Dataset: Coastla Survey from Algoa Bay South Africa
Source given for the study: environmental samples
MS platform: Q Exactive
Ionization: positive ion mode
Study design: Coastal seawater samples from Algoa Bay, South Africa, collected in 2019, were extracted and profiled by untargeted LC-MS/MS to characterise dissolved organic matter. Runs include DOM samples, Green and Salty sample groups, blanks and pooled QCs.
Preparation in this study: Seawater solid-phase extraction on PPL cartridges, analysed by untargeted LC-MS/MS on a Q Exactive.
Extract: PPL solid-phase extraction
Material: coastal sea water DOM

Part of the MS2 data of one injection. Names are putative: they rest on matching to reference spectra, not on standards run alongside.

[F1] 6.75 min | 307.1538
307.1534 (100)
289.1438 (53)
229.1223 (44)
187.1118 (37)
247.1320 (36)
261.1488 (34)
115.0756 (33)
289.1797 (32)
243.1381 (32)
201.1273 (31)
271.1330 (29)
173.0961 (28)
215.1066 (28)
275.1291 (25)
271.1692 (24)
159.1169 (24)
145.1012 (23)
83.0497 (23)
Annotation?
The ion is C17H23O5+. Confidence 1.00.

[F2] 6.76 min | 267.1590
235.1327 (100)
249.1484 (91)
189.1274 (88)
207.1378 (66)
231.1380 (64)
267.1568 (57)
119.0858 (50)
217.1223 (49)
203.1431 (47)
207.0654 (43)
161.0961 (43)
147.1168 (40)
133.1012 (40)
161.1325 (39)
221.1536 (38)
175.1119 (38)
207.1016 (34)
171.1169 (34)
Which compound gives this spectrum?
Assigned ions: 249.1484 C15H21O3+, 235.1327 C14H19O3+. The ion is C15H23O4+. Confidence 1.00.

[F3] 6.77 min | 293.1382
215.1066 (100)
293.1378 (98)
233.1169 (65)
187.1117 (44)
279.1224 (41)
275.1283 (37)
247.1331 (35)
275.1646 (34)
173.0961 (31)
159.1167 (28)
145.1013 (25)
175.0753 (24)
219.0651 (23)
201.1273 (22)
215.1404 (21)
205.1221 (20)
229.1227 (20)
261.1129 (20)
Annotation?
The ion is C16H21O5+. Confidence 1.00.

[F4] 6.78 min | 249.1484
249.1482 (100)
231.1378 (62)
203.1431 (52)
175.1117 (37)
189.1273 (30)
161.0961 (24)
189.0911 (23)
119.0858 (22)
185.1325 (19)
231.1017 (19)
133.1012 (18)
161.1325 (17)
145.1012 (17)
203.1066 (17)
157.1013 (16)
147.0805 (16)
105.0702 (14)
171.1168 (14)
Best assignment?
Fragments: 231.1378 C15H19O2+, 203.1431 C14H19O+. The ion is C15H21O3+. Class: Prenol lipids. Confidence 1.00.

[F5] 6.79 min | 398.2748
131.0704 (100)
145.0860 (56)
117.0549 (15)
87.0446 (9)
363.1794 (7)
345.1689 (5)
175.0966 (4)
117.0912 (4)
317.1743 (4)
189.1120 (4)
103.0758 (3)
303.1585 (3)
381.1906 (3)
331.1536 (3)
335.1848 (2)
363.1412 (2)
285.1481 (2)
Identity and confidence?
Peaks explained: 145.0860 C7H13O3+, 131.0704 C6H11O3+, 117.0549 C5H9O3+, 87.0446 C4H7O2+. Likely formula C18H36O8 ([M+NH4]+, ion C18H40NO8+). Confidence 0.93.

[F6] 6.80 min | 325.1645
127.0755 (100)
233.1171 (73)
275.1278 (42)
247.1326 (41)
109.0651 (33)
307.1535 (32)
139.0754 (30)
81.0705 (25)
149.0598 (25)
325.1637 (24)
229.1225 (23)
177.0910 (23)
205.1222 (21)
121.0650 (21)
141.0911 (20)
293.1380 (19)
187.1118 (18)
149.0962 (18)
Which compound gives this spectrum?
Likely formula C17H24O6 ([M+H]+, ion C17H25O6+). Confidence 0.86.

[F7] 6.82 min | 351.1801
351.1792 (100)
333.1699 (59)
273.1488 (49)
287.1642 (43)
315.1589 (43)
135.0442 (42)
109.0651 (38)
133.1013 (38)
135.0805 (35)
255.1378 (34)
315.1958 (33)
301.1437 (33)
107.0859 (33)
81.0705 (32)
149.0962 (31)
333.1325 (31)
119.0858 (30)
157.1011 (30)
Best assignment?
Likely formula C19H26O6 ([M+H]+, ion C19H27O6+). Confidence 0.90.

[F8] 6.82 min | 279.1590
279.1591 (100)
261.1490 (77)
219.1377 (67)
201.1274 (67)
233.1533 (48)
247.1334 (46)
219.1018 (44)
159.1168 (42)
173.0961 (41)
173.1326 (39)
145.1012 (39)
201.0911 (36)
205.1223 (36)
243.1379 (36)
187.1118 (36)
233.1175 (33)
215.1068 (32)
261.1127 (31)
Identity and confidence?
Fragments: 261.1490 C16H21O3+, 219.1377 C14H19O2+, 201.1274 C14H17O+. Likely formula C16H22O4 ([M+H]+, ion C16H23O4+). Confidence 0.88.

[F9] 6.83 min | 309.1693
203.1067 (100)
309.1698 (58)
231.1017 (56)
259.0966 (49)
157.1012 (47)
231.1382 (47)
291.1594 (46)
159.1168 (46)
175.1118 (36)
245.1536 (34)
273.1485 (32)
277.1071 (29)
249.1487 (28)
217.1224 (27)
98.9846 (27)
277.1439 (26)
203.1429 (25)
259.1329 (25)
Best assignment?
Peaks explained: 291.1594 C17H23O4+, 231.1382 C15H19O2+, 231.1017 C14H15O3+, 203.1067 C13H15O2+, 159.1168 C12H15+, 157.1012 C12H13+. The ion is C17H25O5+. Confidence 0.97.

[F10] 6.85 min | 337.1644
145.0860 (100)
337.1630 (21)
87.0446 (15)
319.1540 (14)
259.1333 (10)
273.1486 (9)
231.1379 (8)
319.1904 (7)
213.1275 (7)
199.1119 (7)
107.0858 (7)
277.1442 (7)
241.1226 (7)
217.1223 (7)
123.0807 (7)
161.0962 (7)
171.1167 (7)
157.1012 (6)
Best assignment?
Fragments: 319.1540 C18H23O5+, 259.1333 C16H19O3+, 145.0860 C7H13O3+, 87.0446 C4H7O2+. Likely formula C18H24O6 ([M+H]+, ion C18H25O6+). Confidence 0.94.

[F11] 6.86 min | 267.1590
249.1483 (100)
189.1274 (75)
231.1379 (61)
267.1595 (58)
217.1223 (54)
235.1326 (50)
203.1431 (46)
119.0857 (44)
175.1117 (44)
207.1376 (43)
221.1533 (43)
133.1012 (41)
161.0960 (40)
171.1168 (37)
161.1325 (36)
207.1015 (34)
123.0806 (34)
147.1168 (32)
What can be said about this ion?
The ion is C15H23O4+. Confidence 1.00.

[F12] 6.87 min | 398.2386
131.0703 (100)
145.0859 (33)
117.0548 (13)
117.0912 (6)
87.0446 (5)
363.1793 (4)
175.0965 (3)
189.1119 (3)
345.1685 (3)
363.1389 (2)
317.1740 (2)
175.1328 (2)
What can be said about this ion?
Likely formula C17H32O9 ([M+NH4]+, ion C17H36NO9+). Class: Carboxylic acids and derivatives. Confidence 0.94.

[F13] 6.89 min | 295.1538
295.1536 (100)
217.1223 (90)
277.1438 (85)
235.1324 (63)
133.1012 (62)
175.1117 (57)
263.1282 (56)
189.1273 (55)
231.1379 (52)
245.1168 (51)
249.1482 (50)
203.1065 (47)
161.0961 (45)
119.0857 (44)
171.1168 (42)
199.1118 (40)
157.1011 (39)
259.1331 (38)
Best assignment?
Fragment formulas: 277.1438 C16H21O4+, 235.1324 C14H19O3+, 217.1223 C14H17O2+, 175.1117 C12H15O+. Likely formula C16H22O5 ([M+H]+, ion C16H23O5+). Confidence 0.90.

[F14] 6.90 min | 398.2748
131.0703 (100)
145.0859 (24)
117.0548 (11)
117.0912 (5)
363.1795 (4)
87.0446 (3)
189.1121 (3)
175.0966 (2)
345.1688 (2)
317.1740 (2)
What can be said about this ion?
Assigned ions: 145.0859 C7H13O3+, 131.0703 C6H11O3+, 117.0912 C6H13O2+, 117.0548 C5H9O3+. Likely formula C18H36O8 ([M+NH4]+, ion C18H40NO8+). Confidence 0.96.

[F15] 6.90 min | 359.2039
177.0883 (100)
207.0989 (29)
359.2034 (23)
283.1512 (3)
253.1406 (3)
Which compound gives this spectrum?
The ion is C14H27N6O5+. Class: Organonitrogen compounds. Confidence 0.97.
Ranked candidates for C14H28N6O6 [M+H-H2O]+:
COCN(CO)c1nc(N(COC)COC)nc(N(COC)COC)n1: 30%
something else: 70%

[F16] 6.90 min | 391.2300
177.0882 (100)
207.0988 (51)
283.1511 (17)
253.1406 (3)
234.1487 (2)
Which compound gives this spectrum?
Hexa(methoxymethyl)melamine, C15H30N6O6, [M+H]+, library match (level 2). SMILES COCN(COC)c1nc(N(COC)COC)nc(N(COC)COC)n1. Class: Organic nitrogen compounds / Organonitrogen compounds.

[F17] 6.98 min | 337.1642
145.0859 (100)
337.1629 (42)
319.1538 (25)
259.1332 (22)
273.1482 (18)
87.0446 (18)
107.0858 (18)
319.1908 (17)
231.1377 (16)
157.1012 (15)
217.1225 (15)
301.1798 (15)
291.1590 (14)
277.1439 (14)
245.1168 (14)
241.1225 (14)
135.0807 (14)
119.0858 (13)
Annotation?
Peaks explained: 319.1538 C18H23O5+, 273.1482 C17H21O3+, 259.1332 C16H19O3+, 145.0859 C7H13O3+. Likely formula C18H24O6 ([M+H]+, ion C18H25O6+). Confidence 0.95.

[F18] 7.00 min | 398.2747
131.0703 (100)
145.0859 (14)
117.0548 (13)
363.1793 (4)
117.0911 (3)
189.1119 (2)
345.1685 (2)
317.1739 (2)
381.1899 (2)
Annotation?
Fragment formulas: 145.0859 C7H13O3+, 131.0703 C6H11O3+. Likely formula C18H36O8 ([M+NH4]+, ion C18H40NO8+). Confidence 0.95.

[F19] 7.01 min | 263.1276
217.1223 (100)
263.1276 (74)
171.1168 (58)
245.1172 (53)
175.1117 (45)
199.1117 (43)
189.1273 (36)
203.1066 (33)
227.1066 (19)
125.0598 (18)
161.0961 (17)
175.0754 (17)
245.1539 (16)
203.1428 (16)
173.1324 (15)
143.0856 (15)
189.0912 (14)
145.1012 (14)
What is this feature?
Main product ions: 245.1172 C15H17O3+, 217.1223 C14H17O2+, 171.1168 C13H15+. The ion is C15H19O4+. Confidence 1.00.

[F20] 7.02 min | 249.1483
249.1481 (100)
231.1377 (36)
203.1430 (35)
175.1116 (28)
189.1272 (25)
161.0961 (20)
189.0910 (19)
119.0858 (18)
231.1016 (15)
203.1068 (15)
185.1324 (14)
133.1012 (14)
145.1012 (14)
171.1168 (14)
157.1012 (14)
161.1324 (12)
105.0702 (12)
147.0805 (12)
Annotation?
The ion is C15H21O3+. Class: Prenol lipids. Confidence 1.00.

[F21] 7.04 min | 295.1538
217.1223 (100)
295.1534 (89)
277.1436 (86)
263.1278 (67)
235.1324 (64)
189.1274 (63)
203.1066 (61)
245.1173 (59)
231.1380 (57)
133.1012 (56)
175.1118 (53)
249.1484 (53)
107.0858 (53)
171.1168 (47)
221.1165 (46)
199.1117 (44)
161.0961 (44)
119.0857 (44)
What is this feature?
Assigned ions: 277.1436 C16H21O4+, 217.1223 C14H17O2+. Likely formula C16H22O5 ([M+H]+, ion C16H23O5+). Confidence 0.89.

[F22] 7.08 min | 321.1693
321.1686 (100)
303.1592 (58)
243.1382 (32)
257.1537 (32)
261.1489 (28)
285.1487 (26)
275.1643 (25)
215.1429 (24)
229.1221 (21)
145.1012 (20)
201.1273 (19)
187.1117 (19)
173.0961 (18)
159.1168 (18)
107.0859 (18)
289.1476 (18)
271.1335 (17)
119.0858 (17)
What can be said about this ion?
Likely formula C18H24O5 ([M+H]+, ion C18H25O5+). Confidence 0.86.

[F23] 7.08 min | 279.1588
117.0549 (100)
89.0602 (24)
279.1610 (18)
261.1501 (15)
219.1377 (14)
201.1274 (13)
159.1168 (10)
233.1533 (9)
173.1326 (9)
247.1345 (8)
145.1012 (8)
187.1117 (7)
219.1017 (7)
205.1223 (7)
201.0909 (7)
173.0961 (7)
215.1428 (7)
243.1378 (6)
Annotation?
The ion is C16H23O4+. Confidence 1.00.

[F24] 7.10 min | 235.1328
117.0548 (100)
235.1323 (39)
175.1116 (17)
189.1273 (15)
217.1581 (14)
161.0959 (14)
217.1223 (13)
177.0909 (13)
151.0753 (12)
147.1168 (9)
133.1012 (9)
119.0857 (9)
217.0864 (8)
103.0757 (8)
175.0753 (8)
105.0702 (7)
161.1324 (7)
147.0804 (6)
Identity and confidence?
The ion is C14H19O3+. Confidence 0.99.

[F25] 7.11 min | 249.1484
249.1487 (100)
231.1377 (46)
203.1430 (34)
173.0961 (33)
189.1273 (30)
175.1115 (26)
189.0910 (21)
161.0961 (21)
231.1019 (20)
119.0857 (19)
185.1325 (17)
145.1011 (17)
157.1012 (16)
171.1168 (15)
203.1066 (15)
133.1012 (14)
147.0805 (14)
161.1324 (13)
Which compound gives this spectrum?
The ion is C15H21O3+. Class: Prenol lipids. Confidence 1.00.

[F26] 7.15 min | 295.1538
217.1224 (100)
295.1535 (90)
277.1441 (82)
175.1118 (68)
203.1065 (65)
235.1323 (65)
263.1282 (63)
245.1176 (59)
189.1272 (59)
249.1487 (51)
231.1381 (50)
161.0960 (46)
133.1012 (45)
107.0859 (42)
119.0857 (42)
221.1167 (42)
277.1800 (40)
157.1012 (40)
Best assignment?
Fragment formulas: 277.1441 C16H21O4+, 217.1224 C14H17O2+, 203.1065 C13H15O2+, 175.1118 C12H15O+. Likely formula C16H22O5 ([M+H]+, ion C16H23O5+). Confidence 0.88.

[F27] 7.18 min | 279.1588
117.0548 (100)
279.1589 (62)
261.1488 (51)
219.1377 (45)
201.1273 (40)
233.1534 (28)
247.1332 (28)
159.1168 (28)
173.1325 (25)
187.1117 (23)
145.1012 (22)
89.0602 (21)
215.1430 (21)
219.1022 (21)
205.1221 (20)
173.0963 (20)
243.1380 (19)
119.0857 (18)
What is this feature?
Likely formula C16H22O4 ([M+H]+, ion C16H23O4+). Confidence 0.82.

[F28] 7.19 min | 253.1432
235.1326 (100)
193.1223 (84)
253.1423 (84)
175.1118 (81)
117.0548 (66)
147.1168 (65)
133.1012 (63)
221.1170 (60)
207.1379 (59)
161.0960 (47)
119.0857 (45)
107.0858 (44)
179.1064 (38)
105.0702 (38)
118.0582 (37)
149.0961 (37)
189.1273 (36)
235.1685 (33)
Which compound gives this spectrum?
Peaks explained: 235.1326 C14H19O3+, 193.1223 C12H17O2+. Likely formula C14H20O4 ([M+H]+, ion C14H21O4+). Confidence 0.76.

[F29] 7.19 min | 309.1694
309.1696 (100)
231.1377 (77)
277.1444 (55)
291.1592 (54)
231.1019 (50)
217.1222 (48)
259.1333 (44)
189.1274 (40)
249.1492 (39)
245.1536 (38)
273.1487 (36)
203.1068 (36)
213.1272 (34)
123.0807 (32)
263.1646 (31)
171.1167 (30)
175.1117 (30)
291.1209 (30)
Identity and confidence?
The ion is C17H25O5+. Confidence 1.00.
